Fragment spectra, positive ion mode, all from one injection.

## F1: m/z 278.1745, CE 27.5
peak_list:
  87.0445: 137  # C4H7O2+
  94.0656: 91  # C6H8N+
  134.0963: 54  # C9H12N+
  149.0232: 340  # C8H5O3+
  150.0910: 70  # C9H12NO+
  162.0912: 118  # C10H12NO+
  188.1069: 75  # C12H14NO+
  190.1224: 156  # C12H16NO+
  201.0906: 98  # C13H13O2+
  206.1173: 234  # C12H16NO2+
  208.1332: 58  # C12H18NO2+
  218.1174: 148  # C13H16NO2+
  222.1488: 56  # C13H20NO2+
  229.0855: 80
  236.1280: 89  # C13H18NO3+
  247.0963: 172
  260.1643: 202  # C16H22NO2+
  278.1748: 1000  # C16H24NO3+ precursor
-> The ion is C16H24NO3+. Confidence 1.00.

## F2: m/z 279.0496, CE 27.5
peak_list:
  55.0550: 89
  57.0707: 185
  69.0706: 344
  71.0862: 100
  81.0341: 111  # C5H5O+
  81.0705: 177
  83.0861: 131
  93.0703: 86
  95.0859: 183
  107.0858: 88
  109.0286: 97  # C6H5O2+
  109.1014: 117
  123.1169: 94
  127.0390: 70  # C6H7O3+
  143.0337: 86  # C6H7O4+
  149.0232: 518  # C8H5O3+
  153.0181: 1000  # C7H5O4+
  279.0498: 512  # C13H11O7+ precursor
-> Likely formula C13H10O7 ([M+H]+, ion C13H11O7+). Confidence 0.96.
Chance of each structure for C13H10O7 [M+H]+: Exifone, O=C(c1cc(O)c(O)c(O)c1)c1ccc(O)c(O)c1O 0.09 | (3,5-dihydroxyphenyl) 3,4,5-trihydroxybenzoate, O=C(Oc1cc(O)cc(O)c1)c1cc(O)c(O)c(O)c1 0.07 | O=C(Oc1ccc(O)c(O)c1)c1cc(O)c(O)c(O)c1 (in silico) 0.05 | other 0.79

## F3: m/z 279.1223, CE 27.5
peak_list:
  57.0707: 138  # C4H9+
  149.0232: 1000  # C8H5O3+
  157.0647: 64  # C11H9O+
  158.0726: 82
  172.0880: 74
  173.0601: 54  # C11H9O2+
  174.0674: 60
  186.0672: 55
  187.0751: 49  # C12H11O2+
  188.0830: 161  # C12H12O2+•
  189.0910: 88  # C12H13O2+
  201.0907: 374  # C13H13O2+
  202.0985: 97
  203.1063: 86  # C13H15O2+
  219.0656: 47  # C12H11O4+
  229.0857: 276  # C14H13O3+
  247.0964: 578  # C14H15O4+
  261.1120: 159  # C15H17O4+
-> Likely formula C15H18O5 ([M+H]+, ion C15H19O5+). Confidence 0.84.

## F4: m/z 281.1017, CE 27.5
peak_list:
  81.0705: 161  # C6H9+
  95.0860: 131  # C7H11+
  109.1016: 73  # C8H13+
  123.1170: 89
  145.0647: 110  # C10H9O+
  159.0804: 104  # C11H11O+
  171.0439: 82  # C11H7O2+
  173.0596: 219  # C11H9O2+
  185.0595: 87  # C12H9O2+
  187.0752: 127  # C12H11O2+
  188.0466: 79
  190.0621: 78
  203.0701: 393  # C12H11O3+
  204.0776: 79
  219.0650: 71  # C12H11O4+
  231.0649: 207  # C13H11O4+
  249.0754: 1000  # C13H13O5+
  263.0911: 269  # C14H15O5+
-> The ion is C14H17O6+. Confidence 1.00.

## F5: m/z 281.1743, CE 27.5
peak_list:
  55.0550: 313  # C4H7+
  57.0343: 292  # C3H5O+
  67.0549: 938  # C5H7+
  69.0706: 252  # C5H9+
  79.0548: 1000  # C6H7+
  81.0705: 861  # C6H9+
  83.0497: 387  # C5H7O+
  91.0547: 704  # C7H7+
  93.0703: 779  # C7H9+
  95.0496: 306  # C6H7O+
  95.0859: 552  # C7H11+
  105.0702: 516  # C8H9+
  107.0858: 303  # C8H11+
  119.0856: 368  # C9H11+
  129.0699: 210  # C10H9+
  147.1167: 468  # C11H15+
  171.1167: 349  # C13H15+
  281.1742: 832  # C16H25O4+ precursor
-> The ion is C16H25O4+. Confidence 1.00.

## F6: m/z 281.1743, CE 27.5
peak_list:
  55.0550: 436  # C4H7+
  57.0343: 286  # C3H5O+
  67.0549: 879  # C5H7+
  79.0548: 1000  # C6H7+
  81.0704: 700  # C6H9+
  83.0497: 369  # C5H7O+
  91.0547: 688  # C7H7+
  93.0703: 784  # C7H9+
  95.0496: 290  # C6H7O+
  95.0859: 437  # C7H11+
  105.0701: 535  # C8H9+
  107.0858: 322  # C8H11+
  119.0857: 351  # C9H11+
  147.1167: 469  # C11H15+
  161.1324: 238  # C12H17+
  171.1166: 369  # C13H15+
  207.1378: 213  # C13H19O2+
  281.1741: 820  # C16H25O4+ precursor
-> The ion is C16H25O4+. Confidence 1.00.

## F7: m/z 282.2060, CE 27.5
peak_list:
  81.0340: 39
  81.0705: 24
  85.0288: 23
  87.0445: 145  # C4H7O2+
  93.0703: 41  # C7H9+
  95.0496: 22
  109.0285: 30
  121.0285: 257  # C7H5O2+
  122.0966: 28
  135.1168: 31
  139.0388: 24
  150.1275: 37
  152.1432: 126  # C10H18N+
  166.0862: 34
  208.1329: 39
  238.1797: 1000  # C14H24NO2+
  239.1826: 27
  282.2057: 841  # C16H28NO3+ precursor
-> Best ion formula, uncertain: C16H28NO3+. Confidence 0.79.

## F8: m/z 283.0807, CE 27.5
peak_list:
  69.0342: 43  # C4H5O+
  81.0341: 69  # C5H5O+
  85.0289: 53  # C4H5O2+
  95.0496: 58
  97.0290: 21
  109.0286: 48  # C6H5O2+
  111.0444: 22
  112.0758: 25
  121.0285: 1000  # C7H5O2+
  127.0387: 22
  139.0388: 102  # C7H7O3+
  265.0703: 57  # C13H13O6+
  283.0798: 20  # C13H15O7+ precursor
-> Level 3: related to the [M+H-H2O]+ ion of Glucopyranose, 1-O-[(2E)-3-(2-hydroxyphenyl)-1-oxo-2-propen-1-yl]-, O=C(C=Cc1ccccc1O)OC1OC(CO)C(O)C(O)C1O, with -C2H2 (-26.0157 Da). That gives C13H15O7+. Treat the relationship as a lead only. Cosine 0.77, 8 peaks.

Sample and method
Organism listed for the study: Quercus aliena var. acutiserrata
MS platform: Q Exactive
Data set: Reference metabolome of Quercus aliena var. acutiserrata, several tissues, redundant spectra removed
